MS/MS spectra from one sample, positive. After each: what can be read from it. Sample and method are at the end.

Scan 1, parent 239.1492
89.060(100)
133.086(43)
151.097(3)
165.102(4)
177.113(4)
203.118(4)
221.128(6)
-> Assigned ions: 177.113 C8H17O4+, 133.086 C6H13O3+, 89.060 C4H9O2+. Ion formula C10H23O6+; adduct and structure open. Class: Organooxygen compounds. Possibly formed in the source. RT 2.4 min.

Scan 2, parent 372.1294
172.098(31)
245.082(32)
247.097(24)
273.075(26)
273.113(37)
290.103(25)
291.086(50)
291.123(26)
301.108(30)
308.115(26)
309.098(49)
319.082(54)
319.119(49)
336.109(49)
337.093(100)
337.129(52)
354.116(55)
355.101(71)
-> Peaks explained: 337.093 C16H17O8+, 319.082 C16H15O7+, 309.098 C15H17O7+, 291.086 C15H15O6+. Ion formula C16H22NO9+; adduct and structure open. RT 2.5 min.

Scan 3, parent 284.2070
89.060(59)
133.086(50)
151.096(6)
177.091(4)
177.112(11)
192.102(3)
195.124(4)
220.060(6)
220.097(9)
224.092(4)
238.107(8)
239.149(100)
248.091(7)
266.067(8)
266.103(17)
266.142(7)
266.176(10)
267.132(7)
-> Main product ions: 239.149 C10H23O6+, 133.086 C6H13O3+, 89.060 C4H9O2+. Likely formula C12H26O6 ([M+NH4]+, ion C12H30NO6+). Class: Organooxygen compounds. RT 2.5 min.
Candidates for C12H26O6 [M+NH4]+, with the chance of each: 3,6,9,12,15-Pentaoxaheptadecan-1-ol, CCOCCOCCOCCOCCOCCO: 41% | none of these: 59%

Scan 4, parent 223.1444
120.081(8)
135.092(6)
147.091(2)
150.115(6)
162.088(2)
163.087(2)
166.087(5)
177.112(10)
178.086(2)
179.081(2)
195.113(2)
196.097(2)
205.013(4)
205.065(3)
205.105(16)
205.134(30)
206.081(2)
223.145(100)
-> Fragments: 205.134 C12H17N2O+, 166.087 C9H12NO2+, 163.087 C9H11N2O+, 147.091 C9H11N2+, 135.092 C8H11N2+, 120.081 C8H10N+. Ion formula C12H19N2O2+; adduct and structure open. RT 2.6 min.

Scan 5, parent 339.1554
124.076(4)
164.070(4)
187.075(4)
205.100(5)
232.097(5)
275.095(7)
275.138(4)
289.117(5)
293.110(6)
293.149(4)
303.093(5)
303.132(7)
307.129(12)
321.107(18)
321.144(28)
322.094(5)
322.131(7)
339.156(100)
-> Ion formula C16H23N2O6+; adduct and structure open. RT 2.6 min.
Candidates for C16H22N2O6 [M+H]+, with the chance of each: Pyriferine b, C=C1CCC(OC)C(=O)C1=C(O)C1(C)NC(=O)CCC(N)C(=O)O1: 13% | none of these: 87%

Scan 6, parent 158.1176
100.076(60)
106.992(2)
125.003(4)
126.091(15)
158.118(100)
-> Ion formula C8H16NO2+; adduct and structure open. RT 2.7 min.

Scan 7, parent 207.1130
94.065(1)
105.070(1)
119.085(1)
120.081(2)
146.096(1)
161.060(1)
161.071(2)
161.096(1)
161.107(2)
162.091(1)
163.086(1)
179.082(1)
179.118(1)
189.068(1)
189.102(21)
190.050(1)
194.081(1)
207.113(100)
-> Fragments: 189.102 C11H13N2O+, 179.118 C10H15N2O+, 179.082 C9H11N2O2+, 161.107 C10H13N2+, 161.071 C9H9N2O+, 120.081 C8H10N+. Ion formula C11H15N2O2+; adduct and structure open. RT 2.7 min.

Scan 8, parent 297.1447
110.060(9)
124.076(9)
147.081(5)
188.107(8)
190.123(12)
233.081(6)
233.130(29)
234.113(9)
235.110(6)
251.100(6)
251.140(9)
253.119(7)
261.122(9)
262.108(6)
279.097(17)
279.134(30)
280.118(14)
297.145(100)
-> Ion formula C14H21N2O5+; adduct and structure open. RT 2.7 min.

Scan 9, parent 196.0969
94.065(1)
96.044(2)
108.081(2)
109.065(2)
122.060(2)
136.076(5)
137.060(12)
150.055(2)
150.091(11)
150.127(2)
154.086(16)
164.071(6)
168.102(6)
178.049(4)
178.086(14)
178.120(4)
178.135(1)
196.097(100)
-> Peaks explained: 178.086 C10H12NO2+, 154.086 C8H12NO2+, 137.060 C8H9O2+. Ion formula C10H14NO3+; adduct and structure open. RT 2.8 min.

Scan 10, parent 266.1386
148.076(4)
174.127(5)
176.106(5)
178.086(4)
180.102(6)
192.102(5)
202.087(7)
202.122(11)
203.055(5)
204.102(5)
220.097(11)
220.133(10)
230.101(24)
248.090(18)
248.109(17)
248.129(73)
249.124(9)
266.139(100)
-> Fragments: 248.129 C14H18NO3+, 220.097 C12H14NO3+, 202.122 C13H16NO+. Ion formula C14H20NO4+; adduct and structure open. RT 2.8 min.

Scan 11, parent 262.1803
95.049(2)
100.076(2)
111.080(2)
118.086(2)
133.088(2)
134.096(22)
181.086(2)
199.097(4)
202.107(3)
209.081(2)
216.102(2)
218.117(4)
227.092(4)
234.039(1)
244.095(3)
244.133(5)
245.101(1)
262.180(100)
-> Ion formula C16H24NO2+; adduct and structure open. RT 2.9 min.

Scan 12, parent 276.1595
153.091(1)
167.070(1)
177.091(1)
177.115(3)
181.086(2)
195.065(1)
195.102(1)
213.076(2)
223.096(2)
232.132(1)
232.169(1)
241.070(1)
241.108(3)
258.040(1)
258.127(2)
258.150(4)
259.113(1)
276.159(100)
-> Peaks explained: 258.150 C16H20NO2+, 195.102 C11H15O3+, 181.086 C10H13O3+, 177.091 C11H13O2+, 167.070 C9H11O3+, 153.091 C9H13O2+. Ion formula C16H22NO3+; adduct and structure open. RT 3.0 min.

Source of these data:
Source given for the study: environmental samples
Instrument: Q Exactive
Material: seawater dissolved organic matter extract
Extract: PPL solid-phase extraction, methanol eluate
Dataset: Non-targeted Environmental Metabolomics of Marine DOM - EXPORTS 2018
